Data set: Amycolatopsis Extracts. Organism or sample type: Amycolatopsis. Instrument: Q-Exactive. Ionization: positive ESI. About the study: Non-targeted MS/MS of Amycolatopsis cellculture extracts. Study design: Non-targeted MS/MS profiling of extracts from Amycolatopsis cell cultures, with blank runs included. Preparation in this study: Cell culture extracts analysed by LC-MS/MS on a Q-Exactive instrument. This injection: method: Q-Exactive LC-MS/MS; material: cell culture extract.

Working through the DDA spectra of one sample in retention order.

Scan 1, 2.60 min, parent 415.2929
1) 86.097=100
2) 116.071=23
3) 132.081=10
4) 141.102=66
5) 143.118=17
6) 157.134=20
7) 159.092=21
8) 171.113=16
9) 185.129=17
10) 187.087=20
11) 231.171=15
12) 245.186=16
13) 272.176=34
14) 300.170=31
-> C20H39N4O5+; most likely C20H38N4O5 as [M+H]+. No structure assigned.
Peak assignments: 245.186 C12H25N2O3+; 231.171 C11H23N2O3+; 187.087 C11H11N2O+; 185.129 C9H17N2O2+; 171.113 C8H15N2O2+; 159.092 C10H11N2+; 157.134 C8H17N2O+; 143.118 C7H15N2O+; 141.102 C7H13N2O+; 132.081 C9H10N+; 116.071 C5H10NO2+; 86.097 C5H12N+

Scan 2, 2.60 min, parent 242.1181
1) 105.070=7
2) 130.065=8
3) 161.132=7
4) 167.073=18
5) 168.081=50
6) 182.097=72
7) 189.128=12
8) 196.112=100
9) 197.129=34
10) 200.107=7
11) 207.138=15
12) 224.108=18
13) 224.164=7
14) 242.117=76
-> Ion formula C15H16NO2+; adduct and structure open.
Peak assignments: 242.117 precursor; 224.108 C15H14NO+; 200.107 C13H14NO+; 196.112 C14H14N+; 182.097 C13H12N+; 168.081 C12H10N+; 167.073 C12H9N+•; 130.065 C9H8N+; 105.070 C8H9+

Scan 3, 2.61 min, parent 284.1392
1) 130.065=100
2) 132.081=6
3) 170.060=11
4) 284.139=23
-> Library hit: cyclo(L-Trp-L-Pro); C16H17N3O2; [M+H]+; O=C1NC(Cc2c[nH]c3ccccc23)C(=O)N2CCCC12.
Peak assignments: 284.139 precursor; 170.060 C11H8NO+; 132.081 C9H10N+ from *Cc1c[nH]c2ccccc12; 130.065 C9H8N+ indolylmethyl (quinolinium)

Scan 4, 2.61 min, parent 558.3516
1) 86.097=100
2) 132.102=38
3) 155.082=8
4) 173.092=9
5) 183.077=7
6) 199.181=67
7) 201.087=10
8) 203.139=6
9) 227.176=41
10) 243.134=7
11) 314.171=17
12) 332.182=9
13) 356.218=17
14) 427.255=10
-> C26H48N5O8+; most likely C26H47N5O8 as [M+H]+. No structure assigned.
Peak assignments: 427.255 C20H35N4O6+; 356.218 C17H30N3O5+; 332.182 C14H26N3O6+; 314.171 C14H24N3O5+; 243.134 C11H19N2O4+; 227.176 C12H23N2O2+; 203.139 C9H19N2O3+; 201.087 C8H13N2O4+; 199.181 C11H23N2O+; 183.077 C8H11N2O3+; 173.092 C7H13N2O3+; 155.082 C7H11N2O2+; 132.102 C6H14NO2+; 86.097 C5H12N+

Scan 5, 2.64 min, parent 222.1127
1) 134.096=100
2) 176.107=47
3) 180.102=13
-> Ion formula C12H16NO3+; adduct and structure open. Likely class: Carboxylic acids and derivatives.
Peak assignments: 180.102 C10H14NO2+; 176.107 C11H14NO+; 134.096 C9H12N+

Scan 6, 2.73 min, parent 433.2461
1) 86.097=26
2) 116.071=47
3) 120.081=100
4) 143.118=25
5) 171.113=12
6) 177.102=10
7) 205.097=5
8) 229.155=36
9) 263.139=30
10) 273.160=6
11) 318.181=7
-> C22H33N4O5+; most likely C22H32N4O5 as [M+H]+. No structure assigned.
Peak assignments: 318.181 C17H24N3O3+; 273.160 C16H21N2O2+; 263.139 C14H19N2O3+; 229.155 C11H21N2O3+; 205.097 C11H13N2O2+; 177.102 C10H13N2O+; 171.113 C8H15N2O2+; 143.118 C7H15N2O+; 120.081 C8H10N+; 116.071 C5H10NO2+; 86.097 C5H12N+
Structure candidates for C22H32N4O5 [M+H]+, most likely first: CC(C)CC(NC(=O)CN)C(=O)NC(Cc1ccccc1)C(=O)N1CCCC1C(=O)O (in silico) 0.09; CCC(C)C(NC(=O)CN)C(=O)NC(Cc1ccccc1)C(=O)N1CCCC1C(=O)O (in silico) 0.05; none of these 0.86

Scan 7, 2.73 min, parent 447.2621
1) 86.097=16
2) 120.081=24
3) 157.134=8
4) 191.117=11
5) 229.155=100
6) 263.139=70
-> C23H35N4O5+; most likely C23H34N4O5 as [M+H]+. No structure assigned. Likely class: Polypeptides.
Peak assignments: 263.139 C14H19N2O3+; 229.155 C11H21N2O3+; 191.117 C11H15N2O+; 157.134 C8H17N2O+; 120.081 C8H10N+; 86.097 C5H12N+

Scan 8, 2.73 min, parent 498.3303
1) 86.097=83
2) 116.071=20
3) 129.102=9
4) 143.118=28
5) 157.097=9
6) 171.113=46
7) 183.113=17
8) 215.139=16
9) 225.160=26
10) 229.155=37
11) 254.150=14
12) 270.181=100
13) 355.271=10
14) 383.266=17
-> C24H44N5O6+; most likely C24H43N5O6 as [M+H]+. No structure assigned.
Peak assignments: 383.266 C19H35N4O4+; 355.271 C18H35N4O3+; 270.181 C13H24N3O3+; 254.150 C12H20N3O3+; 229.155 C11H21N2O3+; 225.160 C12H21N2O2+; 215.139 C10H19N2O3+; 183.113 C9H15N2O2+; 171.113 C8H15N2O2+; 157.097 C7H13N2O2+; 143.118 C7H15N2O+; 129.102 C6H13N2O+; 116.071 C5H10NO2+; 86.097 C5H12N+

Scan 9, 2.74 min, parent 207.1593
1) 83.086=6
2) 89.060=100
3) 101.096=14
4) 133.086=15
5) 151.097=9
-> C10H22O4, seen as [M+H]+; assigned to Triethylene glycol monobutyl ether, CCCCOCCOCCOCCO. Likely class: Organooxygen compounds.
Peak assignments: 151.097 C6H15O4+ from *OCCOCCOCCO; 133.086 C6H13O3+ from *CCOCCOCCO; 101.096 C6H13O+ from *CCOCCCC; 89.060 C4H9O2+ from *CCOCCO; 83.086 C6H11+
Structure candidates for C10H22O4 [M+H]+, most likely first: Triethylene glycol monobutyl ether, CCCCOCCOCCOCCO 0.98; none of these 0.02

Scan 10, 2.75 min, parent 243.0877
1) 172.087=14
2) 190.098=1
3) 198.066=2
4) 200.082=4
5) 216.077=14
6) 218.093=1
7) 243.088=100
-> Level 2: lumichrome | C12H10N4O2 | [M+H]+ | Cc1cc2nc3[nH]c(=O)[nH]c(=O)c3nc2cc1C. (Pteridines and derivatives).
Peak assignments: 243.088 precursor; 216.077 C11H10N3O2+; 200.082 C11H10N3O+; 198.066 C11H8N3O+; 172.087 C10H10N3+

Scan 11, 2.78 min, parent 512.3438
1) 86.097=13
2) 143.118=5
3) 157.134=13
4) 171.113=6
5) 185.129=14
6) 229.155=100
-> Ion formula C25H46N5O6+; adduct and structure open.
Peak assignments: 229.155 C11H21N2O3+; 185.129 C9H17N2O2+; 171.113 C8H15N2O2+; 157.134 C8H17N2O+; 143.118 C7H15N2O+; 86.097 C5H12N+

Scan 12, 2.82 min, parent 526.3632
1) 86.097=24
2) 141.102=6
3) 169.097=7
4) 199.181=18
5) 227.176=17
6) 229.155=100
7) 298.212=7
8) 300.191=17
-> C26H48N5O6+; most likely C26H47N5O6 as [M+H]+. No structure assigned. Likely class: Polypeptides.
Peak assignments: 300.191 C14H26N3O4+; 298.212 C15H28N3O3+; 229.155 C11H21N2O3+; 227.176 C12H23N2O2+; 199.181 C11H23N2O+; 169.097 C8H13N2O2+; 141.102 C7H13N2O+; 86.097 C5H12N+
